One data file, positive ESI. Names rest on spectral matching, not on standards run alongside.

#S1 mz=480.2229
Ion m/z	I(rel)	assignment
209.0810	100.0	C11H13O4+
149.0598	37.4	C9H9O2+
177.0547	32.1	C10H9O3+
181.0860	28.4	C10H13O3+
153.0911	13.6	C9H13O2+
121.0648	12.8	C8H9O+
93.0336	10.9	C6H5O+
106.0414	6.9
125.0598	6.2	C7H9O2+
Call: Ion C24H34NO9+, likely [M+NH4]+ of C24H30O9; structure open. Confidence 0.97. tR 2.4 min.

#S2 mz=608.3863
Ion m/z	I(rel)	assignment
89.0597	100.0	C4H9O2+
133.0859	66.4	C6H13O3+
177.1120	17.5	C8H17O4+
87.0441	11.9	C4H7O2+
591.3557	6.1
131.0705	4.5
Call: Formula C26H54O14, ion [M+NH4]+. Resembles HO-PEG13-OH (OCCOCCOCCOCCOCCOCCOCCOCCOCCOCCOCCOCCOCCO) but not peak for peak; possibly an isomer. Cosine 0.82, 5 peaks. tR 2.5 min.

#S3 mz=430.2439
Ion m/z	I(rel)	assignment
216.1233	100.0	C10H18NO4+
430.2435	35.3	C21H36NO8+ (precursor)
159.0652	25.7	C7H11O4+
123.1168	21.2	C9H15+
115.0390	10.2	C5H7O3+
81.0700	7.5	C6H9+
102.0914	7.0	C5H12NO+
84.0808	6.4	C5H10N+
99.0441	5.2	C5H7O2+
242.1383	4.7	C12H20NO4+
176.0917	4.4	C7H14NO4+
Call: The ion is C21H36NO8+. Likely class: Carboxylic acids and derivatives. Confidence 0.99. tR 2.6 min.

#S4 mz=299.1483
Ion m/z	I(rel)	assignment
135.0805	100.0	C9H11O+
107.0856	55.2	C8H11+
129.0546	41.6	C6H9O3+
83.0492	28.2	C5H7O+
147.0652	25.1	C6H11O4+
85.0285	24.8	C4H5O2+
111.0443	24.2	C6H7O2+
165.0758	13.0	C6H13O5+
103.0389	5.6	C4H7O3+
299.1456	3.6	C15H23O6+ (precursor)
119.0854	3.5
87.0440	3.4
91.9277	3.1
Call: Ion C15H23O6+, likely [M+H]+ of C15H22O6; structure open. Confidence 0.98. tR 2.6 min.
Ranked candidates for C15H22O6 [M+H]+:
Cc1ccc(C2OCC(O)C(C(O)C(O)CO)O2)cc1C (17%)
Cc1ccc(C2OC(CO)C(O)C(C(O)CO)O2)cc1C (8%)
Cc1ccc(C2OCC(O)C(C(O)C(O)CO)O2)c(C)c1 (6%)
none of these (69%)

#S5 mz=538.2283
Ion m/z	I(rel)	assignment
137.0597	100.0	C8H9O2+
311.1278	67.0	C19H19O4+
279.1018	40.0	C18H15O3+
251.1076	39.9	C17H15O2+
175.0754	33.1	C11H11O2+
161.0599	19.9	C10H9O2+
187.0760	17.5	C12H11O2+
247.0758	11.1	C17H11O2+
323.1261	5.4
219.0809	4.9	C16H11O+
341.1379	4.3	C20H21O5+
295.1313	3.5
189.0916	3.0
Call: [M+NH4]+ of C26H32O11. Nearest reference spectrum Dehydrodiconiferyl alcohol 4-O-beta-D-glucopyranoside, COc1cc(C2Oc3c(OC)cc(C=CCO)cc3C2CO)ccc1OC1OC(CO)C(O)C(O)C1O; the fit is partial, so an isomer is as likely. Class: Phenylpropanoids and polyketides > 2-arylbenzofuran flavonoids. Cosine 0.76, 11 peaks. tR 2.7 min.

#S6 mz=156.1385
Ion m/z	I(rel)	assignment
85.0649	100.0	C5H9O+ loss of C4H9N
156.1384	52.6	C9H18NO+ (precursor)
130.0634	9.9
86.9444	8.7
Call: The ion is C9H18NO+. Confidence 0.99. tR 2.9 min.

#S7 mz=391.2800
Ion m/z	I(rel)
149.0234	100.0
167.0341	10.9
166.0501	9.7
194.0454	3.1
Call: Unassigned. tR 2.9 min.

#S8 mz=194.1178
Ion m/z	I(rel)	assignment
194.1176	100.0	C11H16NO2+ (precursor)
135.0440	50.4	C8H7O2+ loss of C3H9N
166.0499	11.5
110.0600	3.7	C6H8NO+ loss of C5H8O
107.0490	3.3	C7H7O+ loss of C4H9NO
95.0492	1.6
Call: The ion is C11H16NO2+. Confidence 1.00. tR 2.9 min.

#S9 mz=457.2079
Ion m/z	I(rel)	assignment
133.1013	100.0	C10H13+
191.1431	56.7	C13H19O+
137.0963	46.0	C9H13O+
149.1329	12.7	C11H17+
173.1328	12.2	C13H17+
107.0857	9.9	C8H11+
135.0806	9.4	C9H11O+
121.1011	9.2	C9H13+
109.0650	5.4	C7H9O+
163.1478	3.4
109.1017	3.2
Call: The ion is C22H33O10+. Likely class: Fatty Acyls. Confidence 0.98. tR 3.0 min.

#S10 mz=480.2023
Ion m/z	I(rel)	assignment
177.0546	100.0	C10H9O3+
121.0647	36.5	C8H9O+
295.0955	33.9
145.0282	20.6	C9H5O2+
175.0386	19.6	C10H7O3+
312.1218	16.6
201.0544	15.1	C12H9O3+
432.1801	12.7	C26H26NO5+ loss of CH4O2
107.0489	12.6	C7H7O+
192.0655	7.7	C10H10NO3+
325.1074	6.8	C19H17O5+
307.0959	6.0	C19H15O4+
149.0598	5.9	C9H9O2+
119.0489	5.2	C8H7O+
93.0702	4.0	C7H9+
147.0447	3.9
462.1910	3.8
203.8368	3.6
Call: Ion C27H30NO7+, likely [M+H]+ of C27H29NO7; structure open. Confidence 0.93. tR 3.1 min.
Ranked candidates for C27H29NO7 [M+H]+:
COc1cc(C=CC(=O)NCCc2ccc(O)cc2)ccc1OC(CO)C(O)c1ccc(O)cc1 (in silico) (16%)
none of these (84%)

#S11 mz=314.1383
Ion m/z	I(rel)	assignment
177.0547	100.0	C10H9O3+ feruloyl acylium
121.0648	31.3	C8H9O+ from *CCc1ccc(O)cc1
145.0285	28.0	C9H5O2+
314.1380	21.2	C18H20NO4+ (precursor)
Call: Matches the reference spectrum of feruloyltyramine. Formula C18H19NO4, ion [M+H]+, structure COc1cc(C=CC(=O)NCCc2ccc(O)cc2)ccc1O. Class: Benzenoids > Phenols. tR 3.1 min.

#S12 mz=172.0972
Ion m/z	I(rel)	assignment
87.0442	100.0	C4H7O2+ loss of C4H7NO
172.0971	27.7	C8H14NO3+ (precursor)
148.9773	10.2
130.9665	3.8
101.0599	3.4
86.0602	3.0
Call: The ion is C8H14NO3+. Possibly formed in the source. Confidence 0.93. tR 3.6 min.

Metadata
Species: Zea mays
Acquired on: Q-Exactive
Preparation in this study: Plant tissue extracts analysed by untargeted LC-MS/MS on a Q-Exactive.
Time: time point T4
Treatment: uninoculated control
Material: root
Dataset: Corn Time Laps II
Keywords: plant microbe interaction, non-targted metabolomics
